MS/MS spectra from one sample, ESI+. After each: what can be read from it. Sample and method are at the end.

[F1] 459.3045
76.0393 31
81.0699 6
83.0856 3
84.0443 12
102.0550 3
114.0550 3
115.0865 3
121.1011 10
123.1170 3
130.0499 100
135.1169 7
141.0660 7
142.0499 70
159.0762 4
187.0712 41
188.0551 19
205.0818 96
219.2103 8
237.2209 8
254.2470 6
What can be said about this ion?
Ion C23H43N2O7+, likely [M+H]+ of C23H42N2O7; structure open. Class: Carboxylic acids and derivatives. (p = 1.00). Eluted at 5.9 min.
Assigned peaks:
  254.2470: C16H32NO+
  237.2209: C16H29O+
  219.2103: C16H27+
  205.0818: C7H13N2O5+
  188.0551: C7H10NO5+
  187.0712: C7H11N2O4+
  159.0762: C6H11N2O3+
  142.0499: C6H8NO3+
  141.0660: C6H9N2O2+
  135.1169: C10H15+
  130.0499: C5H8NO3+
  121.1011: C9H13+
  84.0443: C4H6NO+
  81.0699: C6H9+
  76.0393: C2H6NO2+

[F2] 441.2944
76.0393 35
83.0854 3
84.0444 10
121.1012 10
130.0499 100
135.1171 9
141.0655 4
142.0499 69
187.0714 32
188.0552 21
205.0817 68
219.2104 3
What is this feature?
Ion C23H41N2O6+, likely [M+H]+ of C23H40N2O6; structure open. Class: Carboxylic acids and derivatives. (p = 0.98). Eluted at 5.9 min.
Assigned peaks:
  205.0817: C7H13N2O5+
  188.0552: C7H10NO5+
  187.0714: C7H11N2O4+
  142.0499: C6H8NO3+
  141.0655: C6H9N2O2+
  135.1171: C10H15+
  130.0499: C5H8NO3+
  121.1012: C9H13+
  84.0444: C4H6NO+
  76.0393: C2H6NO2+

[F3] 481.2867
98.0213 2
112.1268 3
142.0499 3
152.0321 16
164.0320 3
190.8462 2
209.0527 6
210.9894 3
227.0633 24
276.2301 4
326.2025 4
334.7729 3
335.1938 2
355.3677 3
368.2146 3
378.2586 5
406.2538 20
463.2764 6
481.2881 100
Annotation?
Ion C23H42N2NaO7+, likely [M+Na]+ of C23H42N2O7; structure open. Class: Carboxylic acids and derivatives. Another ion of the same compound would help confirm this. (p = 0.93). Eluted at 5.9 min.
Assigned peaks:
  481.2881: C23H42N2NaO7+ precursor
  463.2764: C23H40N2NaO6+ (loss of H2O)
  335.1938: C16H28N2NaO4+
  276.2301: C16H31NNaO+
  227.0633: C7H12N2NaO5+
  209.0527: C7H10N2NaO4+
  164.0320: C6H7NNaO3+
  152.0321: C5H7NNaO3+
  142.0499: C6H8NO3+
  98.0213: C2H5NNaO2+

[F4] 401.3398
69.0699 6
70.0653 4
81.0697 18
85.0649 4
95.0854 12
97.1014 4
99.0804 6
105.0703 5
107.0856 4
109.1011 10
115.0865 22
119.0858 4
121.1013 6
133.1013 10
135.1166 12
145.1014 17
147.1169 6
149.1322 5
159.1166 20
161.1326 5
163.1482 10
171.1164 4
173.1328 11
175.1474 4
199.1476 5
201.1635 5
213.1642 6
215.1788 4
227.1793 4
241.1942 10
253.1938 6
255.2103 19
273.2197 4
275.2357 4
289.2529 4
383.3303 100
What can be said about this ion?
The ion is C27H45O2+. Class: Steroids and steroid derivatives. (p = 1.00). Eluted at 5.9 min.
Assigned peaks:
  383.3303: C27H43O+ (loss of H2O)
  255.2103: C19H27+
  241.1942: C18H25+
  215.1788: C16H23+
  213.1642: C16H21+
  201.1635: C15H21+
  199.1476: C15H19+
  173.1328: C13H17+
  163.1482: C12H19+
  161.1326: C12H17+
  159.1166: C12H15+
  149.1322: C11H17+
  147.1169: C11H15+
  145.1014: C11H13+
  135.1166: C10H15+
  133.1013: C10H13+
  121.1013: C9H13+
  109.1011: C8H13+
  107.0856: C8H11+
  105.0703: C8H9+
  99.0804: C6H11O+
  97.1014: C7H13+
  95.0854: C7H11+
  85.0649: C5H9O+
  81.0697: C6H9+
  69.0699: C5H9+

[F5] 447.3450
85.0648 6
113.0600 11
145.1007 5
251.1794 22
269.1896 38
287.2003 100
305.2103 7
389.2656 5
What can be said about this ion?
Best ion formula, uncertain: C28H47O4+. (p = 0.66). Eluted at 5.9 min.
Assigned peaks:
  305.2103: C19H29O3+
  287.2003: C19H27O2+
  145.1007: C11H13+
  113.0600: C6H9O2+
  85.0648: C5H9O+

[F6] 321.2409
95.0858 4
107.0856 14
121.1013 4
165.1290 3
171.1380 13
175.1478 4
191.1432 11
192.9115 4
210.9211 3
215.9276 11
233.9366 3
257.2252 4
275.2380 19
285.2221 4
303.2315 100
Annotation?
Ion C20H33O3+, likely [M+H]+ of C20H32O3; structure open. (p = 0.93). Eluted at 6.0 min.
Assigned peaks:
  303.2315: C20H31O2+ (loss of H2O)
  285.2221: C20H29O+ (loss of 2 H2O)
  191.1432: C13H19O+
  171.1380: C10H19O2+
  107.0856: C8H11+
Structure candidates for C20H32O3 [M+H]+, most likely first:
  6-Oxocativic acid, CC1=CC(=O)C2C(C)(C)CCCC2(C)C1CCC(C)CC(=O)O, p=0.16
  12,15-Epoxy-13,14-dimethyloctadeca-12,14,16-trienoic acid, CC=Cc1oc(CCCCCCCCCCC(=O)O)c(C)c1C, p=0.08
  something else, p=0.76

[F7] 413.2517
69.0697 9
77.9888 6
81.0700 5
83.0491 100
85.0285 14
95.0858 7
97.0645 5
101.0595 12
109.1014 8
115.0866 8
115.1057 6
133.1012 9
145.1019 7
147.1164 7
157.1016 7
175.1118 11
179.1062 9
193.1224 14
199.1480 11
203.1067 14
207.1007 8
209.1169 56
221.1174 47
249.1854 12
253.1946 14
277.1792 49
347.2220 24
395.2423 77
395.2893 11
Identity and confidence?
The ion is C22H37O7+. (p = 0.99). Eluted at 6.0 min.
Assigned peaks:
  395.2423: C22H35O6+ (loss of H2O)
  347.2220: C21H31O4+ (loss of CH6O3)
  277.1792: C17H25O3+
  253.1946: C19H25+
  249.1854: C16H25O2+
  221.1174: C13H17O3+
  209.1169: C12H17O3+
  207.1007: C12H15O3+
  203.1067: C13H15O2+
  199.1480: C15H19+
  193.1224: C12H17O2+
  179.1062: C11H15O2+
  175.1118: C12H15O+
  157.1016: C12H13+
  147.1164: C11H15+
  145.1019: C11H13+
  133.1012: C10H13+
  109.1014: C8H13+
  101.0595: C5H9O2+
  97.0645: C6H9O+
  95.0858: C7H11+
  85.0285: C4H5O2+
  83.0491: C5H7O+
  81.0700: C6H9+
  69.0697: C5H9+

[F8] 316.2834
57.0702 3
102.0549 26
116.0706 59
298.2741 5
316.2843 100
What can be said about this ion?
The ion is C18H38NO3+. (p = 1.00). Eluted at 6.0 min.
Assigned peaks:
  316.2843: C18H38NO3+ precursor
  298.2741: C18H36NO2+ (loss of H2O)
  116.0706: C5H10NO2+
  102.0549: C4H8NO2+
  57.0702: C4H9+

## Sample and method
Organism: Ceratotherium simum
Instrument: Q Exactive
Method: LC-MS/MS, Q Exactive, DDA
Extract: 50% methanol
Material: feces
Study: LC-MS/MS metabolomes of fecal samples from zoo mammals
Keywords: Feces
Repository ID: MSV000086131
